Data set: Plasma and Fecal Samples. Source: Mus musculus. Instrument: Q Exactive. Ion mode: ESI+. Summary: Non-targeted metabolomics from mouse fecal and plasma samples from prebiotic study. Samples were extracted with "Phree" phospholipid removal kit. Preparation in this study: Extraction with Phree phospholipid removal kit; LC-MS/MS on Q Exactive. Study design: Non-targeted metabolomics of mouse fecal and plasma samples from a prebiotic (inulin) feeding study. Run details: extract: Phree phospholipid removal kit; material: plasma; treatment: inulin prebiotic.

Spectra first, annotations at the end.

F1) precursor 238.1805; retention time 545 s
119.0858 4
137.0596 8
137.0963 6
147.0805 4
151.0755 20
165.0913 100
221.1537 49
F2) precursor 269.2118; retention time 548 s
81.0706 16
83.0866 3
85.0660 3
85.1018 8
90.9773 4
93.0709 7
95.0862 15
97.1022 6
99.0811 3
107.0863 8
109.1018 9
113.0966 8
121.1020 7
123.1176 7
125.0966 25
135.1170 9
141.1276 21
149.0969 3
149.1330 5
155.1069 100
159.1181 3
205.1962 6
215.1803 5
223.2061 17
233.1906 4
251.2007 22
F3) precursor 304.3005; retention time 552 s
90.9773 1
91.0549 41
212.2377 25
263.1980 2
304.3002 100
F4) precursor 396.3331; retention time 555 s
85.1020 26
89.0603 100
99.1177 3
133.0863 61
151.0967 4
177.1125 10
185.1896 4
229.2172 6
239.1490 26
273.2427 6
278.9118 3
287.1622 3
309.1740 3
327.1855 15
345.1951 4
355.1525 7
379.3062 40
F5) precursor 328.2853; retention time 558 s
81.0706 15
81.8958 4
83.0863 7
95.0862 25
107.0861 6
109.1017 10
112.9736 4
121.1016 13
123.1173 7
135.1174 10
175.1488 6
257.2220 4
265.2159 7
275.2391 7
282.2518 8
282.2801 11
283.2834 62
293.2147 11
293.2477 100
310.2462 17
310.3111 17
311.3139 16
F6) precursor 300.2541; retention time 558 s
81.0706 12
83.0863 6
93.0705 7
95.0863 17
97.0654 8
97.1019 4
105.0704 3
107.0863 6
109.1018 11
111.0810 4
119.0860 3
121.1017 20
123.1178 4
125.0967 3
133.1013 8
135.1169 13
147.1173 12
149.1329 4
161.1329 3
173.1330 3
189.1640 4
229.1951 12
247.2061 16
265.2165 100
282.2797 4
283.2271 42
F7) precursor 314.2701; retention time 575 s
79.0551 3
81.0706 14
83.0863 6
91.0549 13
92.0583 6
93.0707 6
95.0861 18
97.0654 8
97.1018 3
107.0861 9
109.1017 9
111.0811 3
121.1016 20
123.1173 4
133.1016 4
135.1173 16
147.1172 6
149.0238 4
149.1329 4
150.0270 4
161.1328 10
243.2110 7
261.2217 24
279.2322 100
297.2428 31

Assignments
F1 (238.1805): Composition C14H24NO2+; not identified further.
Assigned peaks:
221.1537: C14H21O2+ loss of NH3
165.0913: C10H13O2+ loss of C4H11N
151.0755: C9H11O2+ loss of C5H13N
137.0963: C9H13O+ loss of C5H11NO
137.0596: C8H9O2+ loss of C6H15N
F2 (269.2118): Composition C16H29O3+; not identified further.
Assigned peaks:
251.2007: C16H27O2+ loss of H2O
233.1906: C16H25O+ loss of 2 H2O
223.2061: C15H27O+ loss of CH2O2
215.1803: C16H23+ loss of 3 H2O
205.1962: C15H25+ loss of CH2O2 + H2O
155.1069: C9H15O2+ loss of C7H14O
149.1330: C11H17+ loss of C5H12O3
141.1276: C9H17O+ loss of C7H12O2
135.1170: C10H15+ loss of C6H14O3
125.0966: C8H13O+ loss of C8H16O2
123.1176: C9H15+ loss of C7H14O3
121.1020: C9H13+ loss of C7H16O3
113.0966: C7H13O+ loss of C9H16O2
109.1018: C8H13+ loss of C8H16O3
107.0863: C8H11+ loss of C8H18O3
97.1022: C7H13+ loss of C9H16O3
95.0862: C7H11+ loss of C9H18O3
93.0709: C7H9+ loss of C9H20O3
85.1018: C6H13+ loss of C10H16O3
81.0706: C6H9+ loss of C10H20O3
F3 (304.3005): Composition C21H38N+; not identified further.
Assigned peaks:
304.3002: C21H38N+ precursor
212.2377: C14H30N+ loss of C7H8
91.0549: C7H7+
F4 (396.3331): C20H46NO6+; most likely C20H42O6 as [M+NH4]+. No structure assigned.
Assigned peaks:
379.3062: C20H43O6+ loss of NH3
239.1490: C10H23O6+ loss of C10H23N
185.1896: C12H25O+
177.1125: C8H17O4+
151.0967: C6H15O4+
133.0863: C6H13O3+
89.0603: C4H9O2+
85.1020: C6H13+
Chance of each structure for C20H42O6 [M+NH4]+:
2-[2-[2-[2-(2-decoxyethoxy)ethoxy]ethoxy]ethoxy]ethanol, CCCCCCCCCCOCCOCCOCCOCCOCCO, p=0.52
CCCCC(C)CCCCOCCOCCOCCOCCOCCO, p=0.06
CCCCCCC(C)CCOCCOCCOCCOCCOCCO, p=0.05
CC(C)CCCCCCCOCCOCCOCCOCCOCCO, p=0.04
CCCCCC(C)CCCOCCOCCOCCOCCOCCO, p=0.04
none of these, p=0.29
F5 (328.2853): Composition C19H38NO3+; not identified further.
Assigned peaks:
293.2477: C19H33O2+ loss of H2O + NH3
282.2801: C18H36NO+ loss of CH2O2
265.2159: C17H29O2+ loss of C2H9NO
175.1488: C13H19+ loss of C6H19NO3
135.1174: C10H15+ loss of C9H23NO3
123.1173: C9H15+
121.1016: C9H13+
109.1017: C8H13+
107.0861: C8H11+
95.0862: C7H11+
83.0863: C6H11+
81.0706: C6H9+
F6 (300.2541): C17H34NO3+; most likely C17H30O3 as [M+NH4]+. No structure assigned.
Assigned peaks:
283.2271: C17H31O3+ loss of NH3
265.2165: C17H29O2+ loss of H2O + NH3
247.2061: C17H27O+ loss of 2 H2O + NH3
229.1951: C17H25+ loss of H9NO3
189.1640: C14H21+ loss of C3H13NO3
147.1173: C11H15+ loss of C6H19NO3
135.1169: C10H15+ loss of C7H19NO3
133.1013: C10H13+ loss of C7H21NO3
123.1178: C9H15+ loss of C8H19NO3
121.1017: C9H13+ loss of C8H21NO3
109.1018: C8H13+ loss of C9H21NO3
107.0863: C8H11+ loss of C9H23NO3
97.0654: C6H9O+
95.0863: C7H11+
93.0705: C7H9+
83.0863: C6H11+
81.0706: C6H9+
F7 (314.2701): Composition C18H36NO3+; not identified further.
Assigned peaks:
297.2428: C18H33O3+ loss of NH3
279.2322: C18H31O2+ loss of H2O + NH3
261.2217: C18H29O+ loss of 2 H2O + NH3
243.2110: C18H27+ loss of H9NO3
161.1328: C12H17+ loss of C6H19NO3
149.1329: C11H17+ loss of C7H19NO3
147.1172: C11H15+ loss of C7H21NO3
135.1173: C10H15+ loss of C8H21NO3
121.1016: C9H13+ loss of C9H23NO3
109.1017: C8H13+
107.0861: C8H11+
97.0654: C6H9O+
95.0861: C7H11+
93.0707: C7H9+
91.0549: C7H7+
83.0863: C6H11+
81.0706: C6H9+
